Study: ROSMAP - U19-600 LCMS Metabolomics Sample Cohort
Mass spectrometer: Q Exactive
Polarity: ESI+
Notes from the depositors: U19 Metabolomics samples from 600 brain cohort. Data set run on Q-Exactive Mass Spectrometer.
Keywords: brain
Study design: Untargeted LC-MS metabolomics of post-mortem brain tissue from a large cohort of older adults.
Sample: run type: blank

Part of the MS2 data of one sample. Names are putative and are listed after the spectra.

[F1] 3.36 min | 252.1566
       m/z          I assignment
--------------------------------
    80.949         12
    81.070         22    C6H9+
    83.086         19   C6H11+
    85.065         19   C5H9O+
    93.070         16    C7H9+
    95.086         22   C7H11+
    97.065         11   C6H9O+
    99.081         11  C6H11O+
   105.070         14    C8H9+
   107.086         28   C8H11+
   109.065         16   C7H9O+
   109.102         26   C8H13+
   111.081         11  C7H11O+
   113.060         16  C6H9O2+
   115.076         10 C6H11O2+
   119.086         19   C9H11+
   121.101         29
   123.081         44  C8H11O+
   123.117         10   C9H15+
   133.101         16  C10H13+
   137.096         10  C9H13O+
   141.091         12 C8H13O2+
   149.096         14 C10H13O+
   153.091         13 C9H13O2+ (C3H10NNaO lost)
   159.117         19 C12H15+ (H8NNaO3 lost)
   175.112         13 C12H15O+ (H8NNaO2 lost)
   189.127         15
   191.143         17
   193.122         11 C12H17O2+ (H6NNaO lost)
   195.101         18
   207.137         11
   234.147         70 C12H21NNaO2+ (H2O lost)
   235.132         19
   235.150         12
   235.169         24
   252.157        100 C12H23NNaO3+ precursor
[F2] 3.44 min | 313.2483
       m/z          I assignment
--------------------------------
    55.055          4    C4H7+
    67.055          7    C5H7+
    69.071          5    C5H9+
    74.097         10  C4H12N+
    79.055          5    C6H7+
    81.071         12    C6H9+
    83.086          5   C6H11+
    85.102          4   C6H13+
    93.070          7    C7H9+
    95.086         11   C7H11+
   101.060          4  C5H9O2+
   105.034         12   C7H5O+
   105.070          4    C8H9+
   107.086          8   C8H11+
   109.102          6   C8H13+
   121.101         11
   123.081          9  C8H11O+
   123.117          5   C9H15+
   133.101          5  C10H13+
   135.117          8  C10H15+
   139.112          5  C9H15O+
   147.117          4  C11H15+
   149.060        100  C9H9O2+
   149.096          4 C10H13O+
   153.091          6 C9H13O2+
   165.128          4 C11H17O+
   167.107          5 C10H15O2+
   170.118          7 C9H16NO2+
   182.154          4 C11H20NO+
   232.206          4 C16H26N+ (CH7NO3 lost)
   277.216          6
   278.211          5
   279.195          7
   296.222         25
   297.225          6
   313.249          6 C17H33N2O3+ precursor
[F3] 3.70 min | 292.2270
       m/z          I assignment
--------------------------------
    67.055         33    C5H7+
    69.071         44    C5H9+
    71.086         23   C5H11+
    79.055         37    C6H7+
    81.070         55    C6H9+
    83.086         21   C6H11+
    91.055         23    C7H7+
    93.070         44    C7H9+
    95.050         23   C6H7O+
    95.086         54   C7H11+
    97.065         19   C6H9O+
   105.070         21    C8H9+
   107.086         52   C8H11+
   109.102         33   C8H13+
   119.086         27   C9H11+
   121.101         45
   123.081         34  C8H11O+
   125.096         27  C8H13O+
   131.086         20  C10H11+
   133.101         33  C10H13+
   135.081         25  C9H11O+
   135.117         32  C10H15+
   139.112         27  C9H15O+
   145.101         27  C11H13+
   147.117         25  C11H15+
   149.133         19  C11H17+
   151.112         52 C10H15O+
   159.117         20  C12H15+
   161.133         19  C12H17+
   163.112         30 C11H15O+
   165.127         42 C11H17O+
   170.118         40 C9H16NO2+
   177.128         36 C12H17O+
   275.201         70 C18H27O2+ (NH3 lost)
   277.216         75
   292.227        100 C18H30NO2+ precursor
[F4] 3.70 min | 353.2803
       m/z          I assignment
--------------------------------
    67.055          6    C5H7+
    69.071          8    C5H9+
    74.097          4
    81.070          5    C6H9+
    83.086          5   C6H11+
    89.060          3
    90.977          4
    91.889          4
    95.086          7   C7H11+
    97.065          5   C6H9O+
   109.101         14   C8H13+
   111.044          3
   119.086          4   C9H11+
   121.101          4
   123.081          9  C8H11O+
   123.117          5   C9H15+
   135.080          4
   137.096          9  C9H13O+
   147.117          4  C11H15+
   154.123        100 C9H16NO+
   155.126         13
   159.117          3
   171.149         71 C9H19N2O+
   172.153          9
   182.154         40 C11H20NO+
   183.157          5
   194.115          5
   199.180         13 C11H23N2O+
   257.190          4
   275.201         12 C18H27O2+ (C2H10N2O lost)
   291.195          5
   292.227         11
   308.900          5
   336.254          4
   353.279          4 C20H37N2O3+ precursor
   353.283          6 C20H37N2O3+ precursor
[F5] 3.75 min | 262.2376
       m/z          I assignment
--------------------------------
    56.050          4   C3H6N+
    57.071          3    C4H9+
    58.066          3   C3H8N+
    60.045          1
    71.086          1
    74.061          7  C3H8NO+
    85.102          1
    86.061          1
    88.076          5 C4H10NO+
    95.086          1
   118.086          3 C5H12NO2+
   122.081          6 C4H12NO3+
   214.217         32 C13H28NO+ (CH4O2 lost)
   215.220          6
   244.227          2 C14H30NO2+ (H2O lost)
   262.238        100 C14H32NO3+ precursor

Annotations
F1 (252.1566): Ion formula C12H23NNaO3+; adduct and structure open. Another ion of the same compound would help confirm this.
F2 (313.2483): Ion formula C17H33N2O3+; adduct and structure open.
F3 (292.2270): Precursor ion composition C18H30NO2+; no structure assigned.
F4 (353.2803): Ion formula C20H37N2O3+; adduct and structure open.
F5 (262.2376): Ion formula C14H32NO3+; adduct and structure open.
